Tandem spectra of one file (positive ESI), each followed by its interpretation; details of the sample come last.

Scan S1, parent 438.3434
+++ [50-100%]	81.0702 [C6H9+]	95.0857 [C7H11+]	117.0911 [C6H13O2+]	155.1432 [C10H19O+]	267.1805 [C12H27O6+]
++ [10-50%]	75.0444 [C3H7O2+]	115.0755 [C6H11O2+]	133.0860 [C6H13O3+]	137.1326 [C10H17+]	173.1174 [C9H17O3+]	175.1331 [C9H19O3+]	191.1278 [C9H19O4+]	249.1701 [C12H25O5+]
+ [0-10%]	79.0546	83.0858 [C6H11+]	85.0650	91.0391	97.0650 [C6H9O+]	97.1012 [C7H13+]	99.0806 [C6H11O+]	101.0963	113.0598 [C6H9O2+]	125.0963 [C8H13O+]	131.0707	151.0965	157.1224 [C9H17O2+]	159.1021	287.1862
Annotation: Likely formula C22H44O7 ([M+NH4]+, ion C22H48NO7+). Observed at 545 s.

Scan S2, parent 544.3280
+++ [50-100%]	544.3273 [precursor]
++ [10-50%]	102.0915 [C5H12NO+]	173.0963 [C12H13O+]
+ [0-10%]	81.0700 [C6H9+]	83.0494 [C5H7O+]	84.0810 [C5H10N+]	87.0442	91.0545	95.0856 [C7H11+]	104.9830	115.0754	127.0754 [C7H11O2+]	133.0647	135.0805 [C9H11O+]	141.0911 [C8H13O2+]	145.0650	145.1014	147.0808 [C10H11O+]	159.1019 [C8H15O3+]	161.0962 [C11H13O+]	191.1068 [C12H15O2+]	293.1537 [C20H21O2+]	356.2223 [C22H30NO3+]	386.2329 [C23H32NO4+]	526.3167 [C31H44NO6+ (H2O lost)]
Annotation: Composition C31H46NO7+; not identified further. Observed at 519 s.

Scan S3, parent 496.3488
+++ [50-100%]	117.0911 [C6H13O2+]
++ [10-50%]	75.0444 [C3H7O2+]	101.0962 [C6H13O+]	115.0755 [C6H11O2+]	133.0860 [C6H13O3+]	173.1174 [C9H17O3+]	175.1331 [C9H19O3+]	213.1487 [C12H21O3+]	287.1857	307.2120 [C15H31O6+]	345.2273
+ [0-10%]	81.0701	87.0444	95.0494	97.0650 [C6H9O+]	99.0806 [C6H11O+]	109.1014 [C8H13+]	113.0598 [C6H9O2+]	121.1012	139.1119 [C9H15O+]	155.1068	157.1226 [C9H17O2+]	191.1279 [C9H19O4+]	229.1437 [C12H21O4+]	231.1593	233.1750 [C12H25O4+]	249.1701 [C12H25O5+]	479.3221 [C24H47O9+ (NH3 lost)]
Annotation: Likely formula C24H46O9 ([M+NH4]+, ion C24H50NO9+). Observed at 522 s.

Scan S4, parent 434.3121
+++ [50-100%]	93.0700 [C7H9+]	133.1012 [C10H13+]	151.1119 [C10H15O+]
++ [10-50%]	75.0444 [C3H7O2+]	115.0754 [C6H11O2+]	117.0911 [C6H13O2+]	133.0859 [C6H13O3+]	175.1330 [C9H19O3+]	249.1698 [C12H25O5+]	267.1804 [C12H27O6+]
+ [0-10%]	81.0701	91.0543 [C7H7+]	95.0492	97.0649 [C6H9O+]	99.0805 [C6H11O+]	101.0963	103.0390	105.0700 [C8H9+]	107.0856 [C8H11+]	109.1013	113.0598	123.1169	127.1118 [C8H15O+]	135.1168	169.1225 [C10H17O2+]	173.1175 [C9H17O3+]	191.1279 [C9H19O4+]	417.2847
Annotation: Likely formula C22H40O7 ([M+NH4]+, ion C22H44NO7+). Observed at 524 s.

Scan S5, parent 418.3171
+++ [50-100%]	210.1855 [C13H24NO+]
++ [10-50%]	75.0444 [C3H7O2+]	95.0856 [C7H11+]	109.1013 [C8H13+]	115.0755 [C6H11O2+]	117.0911 [C6H13O2+]	133.0861	175.1483 [C13H19+]	193.1589 [C13H21O+]	228.1961 [C13H26NO2+]
+ [0-10%]	81.0701 [C6H9+]	83.0857 [C6H11+]	85.0650	93.0700	97.0649 [C6H9O+]	97.1013 [C7H13+]	99.0806 [C6H11O+]	111.0804	113.0598 [C6H9O2+]	119.0857	147.1168	151.1482	173.1174 [C9H17O3+]	191.1279 [C9H19O4+]	211.1693 [C13H23O2+]	212.2008	229.1802	418.3165 [precursor]
Annotation: Composition C22H44NO6+; not identified further. Observed at 543 s.

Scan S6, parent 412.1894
+++ [50-100%]	167.0260 [C9H8ClO+]	227.0836 [C12H16ClO2+]
++ [10-50%]	131.0493 [C9H7O+]	185.0366 [C9H10ClO2+]
+ [0-10%]	135.0805
Annotation: Likely formula C21H27ClO5 ([M+NH4]+, ion C21H31ClNO5+). Observed at 544 s.
Chance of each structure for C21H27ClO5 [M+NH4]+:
CC(C)(c1ccc(OCC(O)CO)cc1)c1ccc(OCC(O)CCl)cc1, p=0.21
not listed, p=0.79

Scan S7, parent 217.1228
+++ [50-100%]	111.0442 [C6H7O2+]	157.1014 [C12H13+ (C2H4O2 lost)]	171.1170 [C13H15+ (CH2O2 lost)]	217.1227 [precursor]
++ [10-50%]	131.0857 [C10H11+ (C4H6O2 lost)]	156.0936 [C12H12+•]	175.1118 [C12H15O+ (C2H2O lost)]	189.1276 [C13H17O+ (CO lost)]	199.1119 [C14H15O+ (H2O lost)]
+ [0-10%]	77.0059	83.0494 [C5H7O+]	83.0858	91.0212	97.1013 [C7H13+]	111.1168	119.0857 [C9H11+ (C5H6O2 lost)]	121.1013	133.0649 [C9H9O+ (C5H8O lost)]	133.1012	142.0779	143.0858 [C11H11+ (C3H6O2 lost)]	145.1015	147.1170	159.0806 [C11H11O+ (C3H6O lost)]	169.0349	173.0728	173.1327 [C13H17+ (CO2 lost)]	202.0984
Annotation: Composition C14H17O2+; not identified further. Observed at 540 s.

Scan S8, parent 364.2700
+++ [50-100%]	115.0755 [C6H11O2+]	117.0911 [C6H13O2+]	133.0860 [C6H13O3+]	249.1700 [C12H25O5+]
++ [10-50%]	75.0444 [C3H7O2+]	97.0650 [C6H9O+]	99.0806 [C6H11O+]	173.1174 [C9H17O3+]	175.1331 [C9H19O3+]	187.0966 [C9H15O4+]	191.1279 [C9H19O4+]	347.2434 [C18H35O6+ (NH3 lost)]
+ [0-10%]	81.0703	91.0393	101.0962 [C6H13O+]	113.0599 [C6H9O2+]	131.0703	135.1017	155.0703	155.1069	157.1228	189.1124	231.1594	329.1764
Annotation: Likely formula C18H34O6 ([M+NH4]+, ion C18H38NO6+). Observed at 512 s.

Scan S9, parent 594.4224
+++ [50-100%]	83.0494 [C5H7O+]	127.0755 [C7H11O2+]
++ [10-50%]	81.0701 [C6H9+]	87.0442 [C4H7O2+]	101.0599 [C5H9O2+]	129.0911 [C7H13O2+]	141.0911 [C8H13O2+]	143.0705 [C7H11O3+]	157.0862 [C8H13O3+]	210.1855 [C13H24NO+]
+ [0-10%]	79.0545 [C6H7+]	85.0287 [C4H5O2+]	85.0650 [C5H9O+]	97.0649 [C6H9O+]	99.0441 [C5H7O2+]	104.9828 [C2HO5+]	109.0649 [C7H9O+]	111.0805	113.0598 [C6H9O2+]	115.0755 [C6H11O2+]	125.0599 [C7H9O2+]	145.0861 [C7H13O3+]	159.1018 [C8H15O3+]	215.1277 [C11H19O4+]	233.1391 [C11H21O5+]	291.1810 [C14H27O6+]	309.1911 [C14H29O7+]	385.2437 [C17H37O9+]
Annotation: Composition C30H60NO10+; not identified further. Observed at 530 s.

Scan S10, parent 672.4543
+++ [50-100%]	83.0494 [C5H7O+]	127.0755 [C7H11O2+]
++ [10-50%]	81.0702 [C6H9+]	87.0443 [C4H7O2+]	101.0600 [C5H9O2+]	109.0650 [C7H9O+]	115.0755 [C6H11O2+]	117.0912 [C6H13O2+]	129.0911 [C7H13O2+]	141.0911 [C8H13O2+]	159.1019 [C8H15O3+]
+ [0-10%]	75.0444 [C3H7O2+]	79.0546 [C6H7+]	85.0286 [C4H5O2+]	85.0650 [C5H9O+]	97.0650 [C6H9O+]	99.0442 [C5H7O2+]	104.9829	111.0806 [C7H11O+]	113.0597 [C6H9O2+]	143.0707 [C7H11O3+]	145.0860 [C7H13O3+]	157.0861 [C8H13O3+]	185.1169	215.1279 [C11H19O4+]	217.1436 [C11H21O4+]	275.1859 [C14H27O5+]	483.3163 [C23H47O10+]
Annotation: Likely formula C32H62O13 ([M+NH4]+, ion C32H66NO13+). Likely class: Organooxygen compounds. Observed at 518 s.

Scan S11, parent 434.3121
+++ [50-100%]	107.0856 [C8H11+]	117.0910 [C6H13O2+]
++ [10-50%]	75.0444 [C3H7O2+]	81.0701 [C6H9+]	93.0700 [C7H9+]	115.0754 [C6H11O2+]	127.1118 [C8H15O+]	133.0859 [C6H13O3+]	133.1013 [C10H13+]	151.1118 [C10H15O+]	175.1330 [C9H19O3+]	249.1698 [C12H25O5+]	267.1804 [C12H27O6+]	347.2430 [C18H35O6+ (C4H9NO lost)]
+ [0-10%]	87.0442 [C4H7O2+]	93.0548	97.0649 [C6H9O+]	99.0805 [C6H11O+]	103.0390 [C4H7O3+]	109.1012 [C8H13+]	113.0598	123.1169 [C9H15+]	161.0810 [C7H13O4+]	173.1174 [C9H17O3+]	191.1278 [C9H19O4+]	277.1644 [C13H25O6+]	399.2743 [C22H39O6+ (H2O + NH3 lost)]	417.2851
Annotation: Likely formula C22H40O7 ([M+NH4]+, ion C22H44NO7+). Observed at 503 s.

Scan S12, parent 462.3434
+++ [50-100%]	75.0444 [C3H7O2+]	115.0755 [C6H11O2+]	117.0911 [C6H13O2+]	133.0861
++ [10-50%]	81.0702 [C6H9+]	95.0856 [C7H11+]	97.0648 [C6H9O+]	99.0806 [C6H11O+]	109.1012 [C8H13+]	113.0599 [C6H9O2+]	161.1324 [C12H17+]	173.1174 [C9H17O3+]	175.1328 [C9H19O3+]	179.1435 [C12H19O+]	191.1283 [C9H19O4+]	195.1020 [C11H15O3+]	196.1699 [C12H22NO+]	198.1857 [C12H24NO+]	214.1804 [C12H24NO2+]	249.1703 [C12H25O5+]	267.1806 [C12H27O6+]	273.1676
+ [0-10%]	91.0392 [C3H7O3+]	93.0700 [C7H9+]	107.0856 [C8H11+]	121.1014 [C9H13+]	123.0805 [C8H11O+]	197.1534 [C12H21O2+]
Annotation: Composition C24H48NO7+; not identified further. Observed at 542 s.

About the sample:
Source given for the study: environmental samples
MS platform: Q Exactive
Preparation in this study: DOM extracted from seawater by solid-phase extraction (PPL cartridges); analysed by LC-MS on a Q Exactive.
Extract: solid-phase extraction (PPL)
Material: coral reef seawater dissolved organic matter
Method: Q Exactive LC-MS
Setting: coral reef
Dataset: DOM - Curacao Coral Reef
